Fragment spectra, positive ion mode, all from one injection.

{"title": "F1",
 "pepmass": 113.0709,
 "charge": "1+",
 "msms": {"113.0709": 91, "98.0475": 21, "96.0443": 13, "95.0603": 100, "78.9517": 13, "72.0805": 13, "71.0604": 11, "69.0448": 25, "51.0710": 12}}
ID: C5H9N2O+; most likely C5H8N2O as [M+H]+. No structure assigned. Estimated probability 0.92. Retention 472 s. CE 53.
Fragment ions: 69.0448 C3H5N2+; 71.0604 C3H7N2+; 95.0603 C5H7N2+; 96.0443 C5H6NO+; 113.0709 C5H9N2O+ (precursor)

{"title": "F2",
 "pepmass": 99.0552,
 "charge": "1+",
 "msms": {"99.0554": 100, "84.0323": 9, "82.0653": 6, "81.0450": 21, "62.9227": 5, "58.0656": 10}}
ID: C4H7N2O+; most likely C4H6N2O as [M+H]+. No structure assigned. Estimated probability 0.91. Retention 640 s. CE 53.
Fragment ions: 81.0450 C4H5N2+; 99.0554 C4H7N2O+ (precursor)
Ranked candidates for C4H6N2O [M+H]+: 30% 1H-imidazol-5-ylmethanol, OCc1cnc[nH]1; 70% other

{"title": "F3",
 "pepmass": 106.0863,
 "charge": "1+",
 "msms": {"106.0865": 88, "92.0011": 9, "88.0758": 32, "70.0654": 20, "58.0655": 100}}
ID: C4H12NO2+; most likely C4H11NO2 as [M+H]+. No structure assigned. Estimated probability 0.98. Retention 546 s. CE 53.
Fragment ions: 58.0655 C3H8N+; 70.0654 C4H8N+; 88.0758 C4H10NO+; 106.0865 C4H12NO2+ (precursor)
Ranked candidates for C4H11NO2 [M+H]+: 39% Diethanolamine, OCCNCCO; 61% other

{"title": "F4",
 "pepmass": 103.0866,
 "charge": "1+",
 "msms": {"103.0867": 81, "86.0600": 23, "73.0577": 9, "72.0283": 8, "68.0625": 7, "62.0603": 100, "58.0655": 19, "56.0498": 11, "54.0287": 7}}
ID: Ion formula C4H11N2O+; adduct and structure open. Estimated probability 0.99. Retention 491 s. CE 53.
Fragment ions: 56.0498 C3H6N+; 58.0655 C3H8N+; 62.0603 C2H8NO+; 86.0600 C4H8NO+; 103.0867 C4H11N2O+ (precursor)

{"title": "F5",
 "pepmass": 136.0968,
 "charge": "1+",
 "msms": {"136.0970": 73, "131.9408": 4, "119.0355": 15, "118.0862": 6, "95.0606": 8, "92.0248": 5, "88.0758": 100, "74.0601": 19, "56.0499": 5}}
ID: Ion formula C5H14NO3+; adduct and structure open. Estimated probability 1.00. Retention 578 s. CE 53.
Fragment ions: 56.0499 C3H6N+; 74.0601 C3H8NO+; 88.0758 C4H10NO+; 118.0862 C5H12NO2+; 136.0970 C5H14NO3+ (precursor)

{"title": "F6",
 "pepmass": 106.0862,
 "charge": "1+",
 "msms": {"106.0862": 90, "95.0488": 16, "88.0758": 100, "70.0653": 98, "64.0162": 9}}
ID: C4H11NO2, seen as [M+H]+; assigned to Diethanolamine, OCCNCCO. Likely class: Organonitrogen compounds. Estimated probability 0.93. Retention 617 s. CE 53.
Fragment ions: 70.0653 C4H8N+; 88.0758 C4H10NO+; 106.0862 C4H12NO2+ (precursor)
Ranked candidates for C4H11NO2 [M+H]+: 93% Diethanolamine, OCCNCCO; 7% other

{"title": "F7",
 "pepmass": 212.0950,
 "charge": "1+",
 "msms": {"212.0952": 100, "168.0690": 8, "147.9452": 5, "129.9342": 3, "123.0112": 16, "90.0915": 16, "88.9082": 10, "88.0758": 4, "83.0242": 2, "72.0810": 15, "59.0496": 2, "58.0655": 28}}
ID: Ion formula C7H18NO4S+; adduct and structure open. Estimated probability 1.00. Retention 597 s. CE 53.
Fragment ions: 58.0655 C3H8N+; 59.0496 C3H7O+; 72.0810 C4H10N+; 88.0758 C4H10NO+; 90.0915 C4H12NO+; 123.0112 C3H7O3S+; 168.0690 C5H14NO3S+; 212.0952 C7H18NO4S+ (precursor)

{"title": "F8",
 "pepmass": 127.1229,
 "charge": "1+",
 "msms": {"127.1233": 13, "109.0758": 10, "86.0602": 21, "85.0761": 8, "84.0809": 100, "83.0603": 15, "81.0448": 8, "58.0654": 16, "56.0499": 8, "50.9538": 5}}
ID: Ion formula C7H15N2+; adduct and structure open. Estimated probability 0.99. Retention 627 s. CE 53.
Fragment ions: 56.0499 C3H6N+; 58.0654 C3H8N+; 83.0603 C4H7N2+; 84.0809 C5H10N+; 85.0761 C4H9N2+; 127.1233 C7H15N2+ (precursor)

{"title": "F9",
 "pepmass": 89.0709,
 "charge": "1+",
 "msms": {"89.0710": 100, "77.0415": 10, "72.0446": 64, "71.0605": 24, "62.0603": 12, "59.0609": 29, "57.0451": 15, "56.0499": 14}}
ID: C3H9N2O+; most likely C3H8N2O as [M+H]+. No structure assigned. Estimated probability 0.87. Retention 501 s. CE 53.
Fragment ions: 57.0451 C2H5N2+; 59.0609 C2H7N2+; 62.0603 C2H8NO+; 71.0605 C3H7N2+; 72.0446 C3H6NO+; 89.0710 C3H9N2O+ (precursor)

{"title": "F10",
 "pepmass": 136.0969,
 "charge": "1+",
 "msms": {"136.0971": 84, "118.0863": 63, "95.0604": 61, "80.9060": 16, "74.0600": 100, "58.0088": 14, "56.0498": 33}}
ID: Ion formula C5H14NO3+; adduct and structure open. Estimated probability 0.95. Retention 491 s. CE 53.
Fragment ions: 56.0498 C3H6N+; 74.0600 C3H8NO+; 118.0863 C5H12NO2+; 136.0971 C5H14NO3+ (precursor)

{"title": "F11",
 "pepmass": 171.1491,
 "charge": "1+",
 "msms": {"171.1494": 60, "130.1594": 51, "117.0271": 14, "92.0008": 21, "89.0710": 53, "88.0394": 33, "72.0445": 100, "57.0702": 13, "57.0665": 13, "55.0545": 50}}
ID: C9H19N2O+; most likely C9H18N2O as [M+H]+. No structure assigned. Estimated probability 0.91. Retention 585 s. CE 53.
Fragment ions: 55.0545 C4H7+; 57.0702 C4H9+; 72.0445 C3H6NO+; 89.0710 C3H9N2O+; 171.1494 C9H19N2O+ (precursor)
Ranked candidates for C9H18N2O [M+H]+: 10% 3-Cyclohexyl-1,1-dimethylurea, CN(C)C(=O)NC1CCCCC1; 9% N,N,4,4,6-pentamethyl-5,6-dihydro-1,3-oxazin-2-amine, CC1CC(C)(C)N=C(N(C)C)O1; 81% other

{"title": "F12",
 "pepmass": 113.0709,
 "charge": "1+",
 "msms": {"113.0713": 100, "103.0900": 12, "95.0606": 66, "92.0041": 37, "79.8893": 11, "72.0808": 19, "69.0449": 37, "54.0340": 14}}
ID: C5H9N2O+; most likely C5H8N2O as [M+H]+. No structure assigned. Estimated probability 0.92. Retention 449 s. CE 53.
Fragment ions: 54.0340 C3H4N+; 69.0449 C3H5N2+; 95.0606 C5H7N2+; 113.0713 C5H9N2O+ (precursor)
Ranked candidates for C5H8N2O [M+H]+: 10% 2-pyrazol-1-ylethanol, OCCn1cccn1; 90% other

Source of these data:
MS platform: Thermo Q Exactive Orbitrap
Sample metadata: run type: blank
Dataset: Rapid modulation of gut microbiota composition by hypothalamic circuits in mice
